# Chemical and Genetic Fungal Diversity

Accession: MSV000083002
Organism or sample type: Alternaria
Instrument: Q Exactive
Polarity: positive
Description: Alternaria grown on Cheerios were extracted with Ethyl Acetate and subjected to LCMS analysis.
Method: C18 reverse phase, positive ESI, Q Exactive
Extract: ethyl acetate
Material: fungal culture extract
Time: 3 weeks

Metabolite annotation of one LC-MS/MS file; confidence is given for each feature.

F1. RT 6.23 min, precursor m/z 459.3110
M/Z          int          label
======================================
85.0649      22           C5H9O+
95.0856      28           C7H11+
107.0856     30           C8H11+
109.1013     35           C8H13+
119.0857     100          C9H11+
121.1013     23           C9H13+
127.1119     25           C8H15O+
135.0805     25           C9H11O+
249.1642     48           C19H21+
267.1745     58           C19H23O+ loss of C9H20O4
281.1898     35           C20H25O+ loss of C8H18O4
299.2005     94           C20H27O2+ loss of C8H16O3
441.3004     47           C28H41O4+ loss of H2O
459.3146     45           C28H43O5+ precursor
Which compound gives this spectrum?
Ion formula C28H43O5+; adduct and structure open.

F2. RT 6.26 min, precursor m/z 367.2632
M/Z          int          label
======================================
81.0700      6            C6H9+
95.0856      10           C7H11+
107.0856     8            C8H11+
109.1013     6            C8H13+
119.0856     5            C9H11+
135.1170     7            C10H15+
149.1325     5            C11H17+
163.1482     5            C12H19+
185.1326     6            C14H17+ loss of C11H18O2
213.1276     18           C15H17O+ loss of C10H18O
231.1381     6            C15H19O2+ loss of C10H16
349.2527     34           C25H33O+ loss of H2O
350.2563     6
367.2631     100          C25H35O2+ precursor
Identity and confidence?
Ion formula C25H35O2+; adduct and structure open.

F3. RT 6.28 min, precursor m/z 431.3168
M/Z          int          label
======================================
85.0648      7
113.0598     7
121.1012     10           C9H13+
147.1169     9            C11H15+
157.1013     14           C12H13+
159.1169     8            C12H15+
214.1075     14
253.1952     50           C19H25+ loss of C8H18O4
271.2058     100          C19H27O+ loss of C8H16O3
272.2092     12
355.2627     10
412.2856     10
413.3048     34
431.3146     17           C27H43O4+ precursor
What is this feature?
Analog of diosgenin (CC1CCC2(OC1)OC1CC3C4CC=C5CC(O)CCC5(C)C4CCC3(C)C1C2C); mass difference +15.9949, +O. Likely C27H42O4, observed as [M+H]+. The link is tentative.

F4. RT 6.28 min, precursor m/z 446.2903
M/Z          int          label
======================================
85.0649      11           C5H9O+
119.0856     27           C9H11+
161.1326     11           C12H17+
170.1179     14           C9H16NO2+
214.1075     100          C10H16NO4+
269.1903     12           C19H25O+ loss of C7H15NO4
285.1850     33           C19H25O2+ loss of C7H15NO3
286.1888     13
287.2008     17           C19H27O2+ loss of C7H13NO3
356.2218     13           C22H30NO3+ loss of C4H10O2
410.2698     26           C26H36NO3+ loss of 2 H2O
427.2835     13
428.2821     22
429.2975     13
What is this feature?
Ion formula C26H40NO5+; adduct and structure open.

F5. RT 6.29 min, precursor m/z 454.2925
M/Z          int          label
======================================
57.0702      13           C4H9+
67.0544      8            C5H7+
71.0857      12           C5H11+
81.0700      13           C6H9+
83.0855      6            C6H11+
85.1013      8            C6H13+
95.0856      16           C7H11+
109.1013     8            C8H13+
123.1169     4            C9H15+
175.1232     46
176.1267     7
266.1115     6
313.2739     100          C19H37O3+ loss of C2H8NO4P
314.2773     12
Best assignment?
lysophosphatidylethanolamine; LPE 16:0; C21H44NO7P; [M+H]+.

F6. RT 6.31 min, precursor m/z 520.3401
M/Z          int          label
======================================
60.0811      5            C3H10N+
86.0965      15           C5H12N+
104.1071     59           C5H14NO+
125.0000     5            C2H6O4P+
184.0735     100          C5H15NO4P+
185.0771     2
306.2794     2
502.3297     5            C26H49NO6P+ loss of H2O
520.3398     15           C26H51NO7P+ precursor
Best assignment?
lysophosphatidylcholine; LPC 18:2; C26H50NO7P; [M+H]+.

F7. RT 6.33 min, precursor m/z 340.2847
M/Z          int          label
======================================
57.0702      10           C4H9+
60.0447      21           C2H6NO+
67.0544      8            C5H7+
69.0700      13           C5H9+
81.0700      20           C6H9+
83.0856      14           C6H11+
95.0857      19           C7H11+
97.1012      12           C7H13+
107.0856     8            C8H11+
109.1013     15           C8H13+
142.1594     9            C9H20N+ loss of C11H18O3
280.2635     17           C18H34NO+ loss of C2H4O2
298.2747     34           C18H36NO2+ loss of C2H2O
340.2831     100          C20H38NO3+ precursor
Best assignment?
Ion formula C20H38NO3+; adduct and structure open.

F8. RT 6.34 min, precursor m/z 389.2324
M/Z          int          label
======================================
95.0493      13           C6H7O+
107.0856     12           C8H11+
109.1013     100          C8H13+
119.0857     13           C9H11+
123.0441     14           C7H7O2+
141.0548     16           C7H9O3+
145.1013     15           C11H13+
147.1170     19           C11H15+
187.1484     13           C14H19+
189.1640     16           C14H21+
247.1329     15           C15H19O3+ loss of C8H14O2
311.2008     21           C21H27O2+ loss of C2H6O3
329.2113     76           C21H29O3+ loss of C2H4O2
330.2147     12
What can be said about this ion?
Ion formula C23H33O5+; adduct and structure open. Likely class: Prenol lipids.

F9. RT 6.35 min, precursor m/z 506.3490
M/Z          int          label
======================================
58.0655      9            C3H8N+
59.0732      4
60.0811      4
119.0856     3
144.1018     7            C7H14NO2+
161.1326     5            C12H17+
195.0031     9
218.1387     3
236.1494     84           C10H22NO5+
237.1528     5
331.1989     15
488.3376     18           C29H46NO5+ loss of H2O
489.3391     3
506.3480     100          C29H48NO6+ precursor
Which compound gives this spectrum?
lyso-DGTS or lyso-DGTA betaine lipid; LDGTS 19:5; C29H47NO6; [M+H]+.

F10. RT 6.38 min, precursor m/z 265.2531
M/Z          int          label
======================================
67.0544      20           C5H7+ loss of C13H26O
69.0700      33           C5H9+ loss of C13H24O
81.0700      33           C6H9+ loss of C12H24O
83.0856      33           C6H11+ loss of C12H22O
95.0856      42           C7H11+ loss of C11H22O
97.1012      30           C7H13+ loss of C11H20O
107.0856     14           C8H11+ loss of C10H22O
109.1013     26           C8H13+ loss of C10H20O
121.1012     40           C9H13+ loss of C9H20O
123.0441     14
135.1169     38           C10H15+ loss of C8H18O
149.1326     16           C11H17+ loss of C7H16O
247.2422     37           C18H31+ loss of H2O
265.2527     100          C18H33O+ precursor
Which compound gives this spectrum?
Ion formula C18H33O+; adduct and structure open. Likely class: Fatty Acyls. Possibly formed in the source.

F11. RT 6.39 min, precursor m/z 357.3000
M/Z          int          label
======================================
67.0544      42           C5H7+
69.0700      62           C5H9+
81.0700      70           C6H9+
83.0856      65           C6H11+
95.0856      84           C7H11+
97.1012      55           C7H13+
107.0855     38           C8H11+
109.1013     50           C8H13+
121.1013     92           C9H13+
135.1169     76           C10H15+
149.1326     41           C11H17+
247.2422     82           C18H31+ loss of C3H10O4
265.2527     100          C18H33O+ loss of C3H8O3
339.2893     86           C21H39O3+ loss of H2O
Which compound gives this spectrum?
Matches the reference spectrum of MG 18:1: C21H40O4, ion [M+H]+.

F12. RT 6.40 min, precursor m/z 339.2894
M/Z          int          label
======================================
55.0546      17           C4H7+
57.0338      14           C3H5O+
57.0702      14           C4H9+
67.0544      16           C5H7+
69.0700      34           C5H9+
81.0700      26           C6H9+
83.0856      33           C6H11+
95.0856      30           C7H11+
97.1013      23           C7H13+
109.1013     16           C8H13+
121.1013     16           C9H13+
135.1169     13           C10H15+
265.2529     9            C18H33O+ loss of C3H6O2
339.2894     100          C21H39O3+ precursor
What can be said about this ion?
Ion formula C21H39O3+; adduct and structure open. Likely class: Glycerolipids.

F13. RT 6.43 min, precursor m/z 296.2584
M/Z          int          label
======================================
57.0702      54           C4H9+
67.0544      54           C5H7+
69.0700      34           C5H9+
71.0856      42           C5H11+
81.0700      76           C6H9+
93.0699      33           C7H9+
95.0856      80           C7H11+
99.0805      36           C6H11O+ loss of C12H23NO
109.1013     54           C8H13+ loss of C10H21NO2
121.1013     36           C9H13+ loss of C9H21NO2
123.1168     38           C9H15+ loss of C9H19NO2
127.1118     38           C8H15O+ loss of C10H19NO
135.1169     39           C10H15+ loss of C8H19NO2
279.2318     100          C18H31O2+ loss of NH3
Which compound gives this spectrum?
Ion formula C18H34NO2+; adduct and structure open.

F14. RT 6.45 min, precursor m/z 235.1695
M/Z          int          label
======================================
57.0702      14           C4H9+ loss of C11H14O2
157.1010     1            C12H13+ loss of C3H10O2
159.1169     1            C12H15+ loss of C3H8O2
161.0960     1            C11H13O+ loss of C4H10O
175.0755     2
175.1117     2            C12H15O+ loss of C3H8O
179.1067     21           C11H15O2+ loss of C4H8
180.1099     1
189.0910     2
189.1275     1            C13H17O+ loss of C2H6O
191.0702     1
195.0652     2
217.0858     5
235.1692     100          C15H23O2+ precursor
What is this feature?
Ion C15H23O2+, likely [M+H]+ of C15H22O2; structure open.
Structure candidates for C15H22O2 [M+H]+, most likely first: 3,5-Ditert-butyl-4-hydroxybenzaldehyde, CC(C)(C)c1cc(C=O)cc(C(C)(C)C)c1O (38%) | 3,5-Di-tert-butylsalicylaldehyde, CC(C)(C)c1cc(C=O)c(O)c(C(C)(C)C)c1 (19%) | 3,5-Di-tert-butylbenzoic acid, CC(C)(C)c1cc(C(=O)O)cc(C(C)(C)C)c1 (4%) | something else (39%)

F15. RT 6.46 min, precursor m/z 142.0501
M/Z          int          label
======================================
55.0182      7            C3H3O+ loss of C3H5NO2
71.0493      7            C4H7O+ loss of C2HNO2
79.0179      33           C5H3O+ loss of CH5NO2
81.0699      7
88.0232      14
97.0285      17           C5H5O2+ loss of CH3NO
97.0648      11
100.0393     18           C4H6NO2+ loss of C2H2O
102.0339     15
111.0391     9
115.0390     16           C5H7O3+ loss of HCN
124.0394     8            C6H6NO2+ loss of H2O
125.0234     43           C6H5O3+ loss of NH3
142.0499     100          C6H8NO3+ precursor
Annotation?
Ion formula probably C6H8NO3+.

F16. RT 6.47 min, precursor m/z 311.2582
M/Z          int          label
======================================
67.0544      75           C5H7+
81.0700      100          C6H9+
93.0700      84           C7H9+
95.0856      90           C7H11+
107.0856     79           C8H11+
109.1013     54           C8H13+
121.1013     98           C9H13+ loss of C10H22O3
135.0806     45           C9H11O+ loss of C10H24O2
135.1169     49           C10H15+ loss of C9H20O3
149.0962     89           C10H13O+ loss of C9H22O2
219.2108     60           C16H27+ loss of C3H8O3
243.2110     63           C18H27+ loss of CH8O3
261.2214     88           C18H29O+ loss of CH6O2
293.2113     81
Which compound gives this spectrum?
Ion formula C19H35O3+; adduct and structure open.

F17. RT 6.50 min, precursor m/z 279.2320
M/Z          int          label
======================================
67.0544      68           C5H7+
69.0700      12           C5H9+
81.0699      99           C6H9+ loss of C12H22O2
93.0699      18           C7H9+ loss of C11H22O2
95.0855      100          C7H11+ loss of C11H20O2
107.0855     16           C8H11+ loss of C10H20O2
109.1012     40           C8H13+ loss of C10H18O2
121.1012     15           C9H13+ loss of C9H18O2
123.1168     24           C9H15+ loss of C9H16O2
135.1169     13           C10H15+ loss of C8H16O2
137.1325     20           C10H17+ loss of C8H14O2
149.0961     10           C10H13O+ loss of C8H18O
173.1325     13
279.2314     51           C18H31O2+ precursor
Best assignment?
Ion formula C18H31O2+; adduct and structure open. Likely class: Fatty Acyls.

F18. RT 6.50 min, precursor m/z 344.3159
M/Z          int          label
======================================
60.0447      100          C2H6NO+
81.0699      4            C6H9+
88.0757      81           C4H10NO+
95.0856      5            C7H11+
109.1012     4            C8H13+
252.2686     5            C17H34N+ loss of C3H8O3
264.2686     5            C18H34N+ loss of C2H8O3
270.2792     8            C17H36NO+ loss of C3H6O2
282.2791     44           C18H36NO+ loss of C2H6O2
283.2828     6
300.2896     53           C18H38NO2+ loss of C2H4O
301.2930     7
326.3052     4            C20H40NO2+ loss of H2O
344.3158     56           C20H42NO3+ precursor
Best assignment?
Ion C20H42NO3+, likely [M+H]+ of C20H41NO3; structure open.
Structure candidates for C20H41NO3 [M+H]+, most likely first: 4-(hydroxymethyl)-2-methyl-6-tetradecyl-1,3-oxazinan-5-ol, CCCCCCCCCCCCCCC1OC(C)NC(CO)C1O (39%) | something else (61%)

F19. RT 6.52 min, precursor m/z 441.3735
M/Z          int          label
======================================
71.0492      22           C4H7O+
81.0700      26           C6H9+
95.0856      34           C7H11+
107.0856     24           C8H11+
109.1013     46           C8H13+
121.1012     28           C9H13+
127.1118     48           C8H15O+
135.1170     24           C10H15+
145.1013     24           C11H13+
147.1169     24           C11H15+
173.0962     100          C12H13O+
187.1483     38           C14H19+
423.3627     58           C30H47O+ loss of H2O
441.3721     61           C30H49O2+ precursor
Identity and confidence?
Ion formula C30H49O2+; adduct and structure open.

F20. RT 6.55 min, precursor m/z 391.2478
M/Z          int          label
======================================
81.0699      37           C6H9+
95.0492      19           C6H7O+
95.0855      39           C7H11+
107.0855     26           C8H11+
109.1012     33           C8H13+
121.1012     31           C9H13+
123.0441     51           C7H7O2+
135.1168     27           C10H15+
149.0233     100          C8H5O3+
191.1795     26           C14H23+
251.2007     41           C16H27O2+ loss of C7H8O3
313.2161     18           C21H29O2+ loss of C2H6O3
373.2372     34           C23H33O4+ loss of H2O
391.2478     84           C23H35O5+ precursor
What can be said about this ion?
Ion formula C23H35O5+; adduct and structure open. Likely class: Prenol lipids.

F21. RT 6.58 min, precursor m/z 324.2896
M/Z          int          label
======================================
62.0603      100          C2H8NO+
67.0544      8            C5H7+
69.0700      6            C5H9+
81.0699      13           C6H9+
83.0855      4            C6H11+
93.0700      3
95.0856      12           C7H11+
97.1013      3
109.1013     6            C8H13+
121.1012     3
123.1169     3
307.2628     29           C20H35O2+ loss of NH3
308.2664     4
324.2893     26           C20H38NO2+ precursor
Best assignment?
Lipid NAE 18:2 (C20H37NO2, [M+H]+); chains and positions are not fixed.

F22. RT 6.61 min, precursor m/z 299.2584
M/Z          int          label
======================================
57.0702      37           C4H9+
67.0544      39           C5H7+
69.0700      87           C5H9+
81.0699      76           C6H9+
83.0856      91           C6H11+
95.0856      73           C7H11+
97.1012      100          C7H13+
109.1012     43           C8H13+ loss of C10H22O3
111.1168     41           C8H15+ loss of C10H20O3
121.1012     33           C9H13+ loss of C9H22O3
135.1169     32           C10H15+ loss of C8H20O3
245.2268     38           C18H29+ loss of 3 H2O
259.0602     48
263.2373     42           C18H31O+ loss of 2 H2O
Identity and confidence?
Ion formula C18H35O3+; adduct and structure open.

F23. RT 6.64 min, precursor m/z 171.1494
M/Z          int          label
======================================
69.0700      12           C5H9+ loss of C4H10N2O
71.0856      41           C5H11+ loss of C4H8N2O
72.0445      43           C3H6NO+ loss of C6H13N
81.0700      17           C6H9+ loss of C3H10N2O
83.0856      14           C6H11+ loss of C3H8N2O
84.0444      12           C4H6NO+ loss of C5H13N
89.0710      80           C3H9N2O+ loss of C6H10
95.0856      9            C7H11+ loss of C2H8N2O
99.0805      47           C6H11O+ loss of C3H8N2
107.0856     19           C8H11+ loss of CH8N2O
109.1012     14           C8H13+ loss of CH6N2O
111.0805     15           C7H11O+ loss of C2H8N2
130.0500     20
171.1496     100          C9H19N2O+ precursor
Identity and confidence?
Ion C9H19N2O+, likely [M+H]+ of C9H18N2O; structure open.
Structure candidates for C9H18N2O [M+H]+, most likely first: 3-Cyclohexyl-1,1-dimethylurea, CN(C)C(=O)NC1CCCCC1 (22%) | something else (78%)

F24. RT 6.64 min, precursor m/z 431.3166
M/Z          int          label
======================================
113.0597     7            C6H9O2+
121.1012     10           C9H13+
147.1169     8            C11H15+
157.1012     14           C12H13+
159.1169     8            C12H15+
214.1074     14
253.1952     47           C19H25+ loss of C8H18O4
271.2057     100          C19H27O+ loss of C8H16O3
272.2091     12
355.2627     10           C24H35O2+ loss of C3H8O2
412.2858     10
413.3047     38           C27H41O3+ loss of H2O
414.3083     8
431.3150     18           C27H43O4+ precursor
Identity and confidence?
Ion C27H43O4+, likely [M+H]+ of C27H42O4; structure open.

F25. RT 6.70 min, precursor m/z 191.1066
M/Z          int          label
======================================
57.0338      2            C3H5O+ loss of C9H10O
95.0492      1
107.0491     9            C7H7O+ loss of C5H8O
135.0804     49           C9H11O+ loss of C3H4O
136.0839     3
145.0646     1
145.1012     2
147.0805     4            C10H11O+ loss of C2H4O
151.0387     3
165.0910     1
167.9769     1
173.0960     2            C12H13O+ loss of H2O
174.0550     16
191.1065     100          C12H15O2+ precursor
What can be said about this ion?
Ion formula C12H15O2+; adduct and structure open.

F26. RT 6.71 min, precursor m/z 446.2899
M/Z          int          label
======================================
145.0991     11
161.1324     18           C12H17+
168.1019     10           C9H14NO2+
170.1176     13           C9H16NO2+
196.0967     9            C10H14NO3+
214.1075     100          C10H16NO4+
285.1852     23           C19H25O2+ loss of C7H15NO3
286.1881     9
287.2007     9            C19H27O2+ loss of C7H13NO3
356.2223     15           C22H30NO3+ loss of C4H10O2
392.2585     10           C26H34NO2+ loss of 3 H2O
410.2693     27           C26H36NO3+ loss of 2 H2O
427.2817     11
428.2800     29           C26H38NO4+ loss of H2O
Annotation?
Ion C26H40NO5+, likely [M+H]+ of C26H39NO5; structure open.

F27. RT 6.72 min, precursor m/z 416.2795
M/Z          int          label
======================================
58.0655      13
119.0856     48           C9H11+
156.1020     29           C8H14NO2+
161.1325     13           C12H17+
168.1020     25           C9H14NO2+
182.1177     10           C10H16NO2+
200.0919     92           C9H14NO4+
214.1075     11           C10H16NO4+
326.2111     13           C21H28NO2+ loss of C4H10O2
344.2219     14           C21H30NO3+ loss of C4H8O
380.2587     20           C25H34NO2+ loss of 2 H2O
398.2692     100          C25H36NO3+ loss of H2O
399.2725     19
416.2816     12           C25H38NO4+ precursor
What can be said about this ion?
Level 3: related to the [M+H]+ ion of a known compound, CCC(C)c1c(O)c(C(=O)C2C3C(C)CC(C)CC3C=CC2C2(C)OC2C)c(O)n1C, with -CH2 (-14.0157 Da). Ion C25H38NO4+, neutral C25H37NO4. Probably one CH2 fewer (demethylated form or lower homolog); the site is not known. The scaffold is a hypothesis.

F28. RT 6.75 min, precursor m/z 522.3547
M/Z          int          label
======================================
60.0811      3
86.0601      2
86.0964      10           C5H12N+
104.1070     33           C5H14NO+
124.9997     4
184.0734     100          C5H15NO4P+
185.0770     3
308.2946     10           C20H38NO+
364.0813     5
434.2955     6
504.3463     3
522.3560     14           C26H53NO7P+ precursor
Identity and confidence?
Fragments are those of a lysophosphatidylcholine. Mass fits LPC 18:1, C26H52NO7P, as [M+H]+.

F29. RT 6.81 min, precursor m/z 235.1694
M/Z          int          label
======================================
57.0702      12           C4H9+ loss of C11H14O2
147.1170     1            C11H15+ loss of C4H8O2
159.1169     2            C12H15+ loss of C3H8O2
161.0961     2            C11H13O+ loss of C4H10O
175.0755     3
175.1116     2            C12H15O+ loss of C3H8O
179.1067     19           C11H15O2+ loss of C4H8
185.0599     1
189.0911     3
189.1273     1            C13H17O+ loss of C2H6O
191.0703     2
195.0653     4
217.0859     9
235.1693     100          C15H23O2+ precursor
What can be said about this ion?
Ion C15H23O2+, likely [M+H]+ of C15H22O2; structure open.
Structure candidates for C15H22O2 [M+H]+, most likely first: 3,5-Ditert-butyl-4-hydroxybenzaldehyde, CC(C)(C)c1cc(C=O)cc(C(C)(C)C)c1O (38%) | 3,5-Di-tert-butylsalicylaldehyde, CC(C)(C)c1cc(C=O)c(O)c(C(C)(C)C)c1 (19%) | 3,5-Di-tert-butylbenzoic acid, CC(C)(C)c1cc(C(=O)O)cc(C(C)(C)C)c1 (4%) | something else (39%)

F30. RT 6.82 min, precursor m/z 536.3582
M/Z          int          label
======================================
75.0441      8            C3H7O2+
117.0911     6            C6H13O2+
135.0805     71           C9H11O+
153.0883     7
173.0962     15           C12H13O+
175.1118     4
183.0992     4
191.1068     4
209.1173     100          C12H17O3+
210.1208     7
251.1642     67           C15H23O3+
252.1678     6
253.1436     4
309.2062     14           C18H29O4+
Annotation?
Ion C30H50NO7+, likely [M+NH4]+ of C30H46O7; structure open.

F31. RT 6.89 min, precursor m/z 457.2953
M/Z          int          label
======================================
55.0182      5            C3H3O+
79.0543      7            C6H7+
81.0700      6            C6H9+
93.0699      8            C7H9+
95.0856      6            C7H11+
107.0856     12           C8H11+
109.1013     5            C8H13+
117.0699     13           C9H9+
119.0857     5            C9H11+
121.0648     5            C8H9O+
121.1012     5            C9H13+
135.0805     23           C9H11O+
163.0754     100          C10H11O2+
164.0787     6
Best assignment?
Ion formula probably C28H41O5+.

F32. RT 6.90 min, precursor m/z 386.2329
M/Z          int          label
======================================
95.0856      15           C7H11+
105.0700     20           C8H9+
107.0856     14           C8H11+
131.0856     17           C10H11+
145.1012     24           C11H13+
170.1176     22           C9H16NO2+
173.1326     15           C13H17+
187.1482     100          C14H19+ loss of C9H13NO4
196.0969     36           C10H14NO3+ loss of C13H18O
196.1333     12           C11H18NO2+ loss of C12H14O2
214.1074     46           C10H16NO4+ loss of C13H16
368.2206     13
368.2592     25
386.2311     28           C23H32NO4+ precursor
What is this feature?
Ion C23H32NO4+, likely [M+H]+ of C23H31NO4; structure open.

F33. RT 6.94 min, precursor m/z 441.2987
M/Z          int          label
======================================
81.0699      9            C6H9+
95.0492      8            C6H7O+
95.0856      10           C7H11+
109.1012     9            C8H13+
119.0856     10           C9H11+
123.0441     100          C7H7O2+
167.0791     19
175.1482     9            C13H19+
189.1638     9            C14H21+
257.1900     11           C18H25O+ loss of C10H16O3
275.2008     21           C18H27O2+ loss of C10H14O2
276.2080     25           C18H28O2+•
423.2903     9            C28H39O3+ loss of H2O
441.3045     38           C28H41O4+ precursor
Annotation?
Ion C28H41O4+, likely [M+H]+ of C28H40O4; structure open.
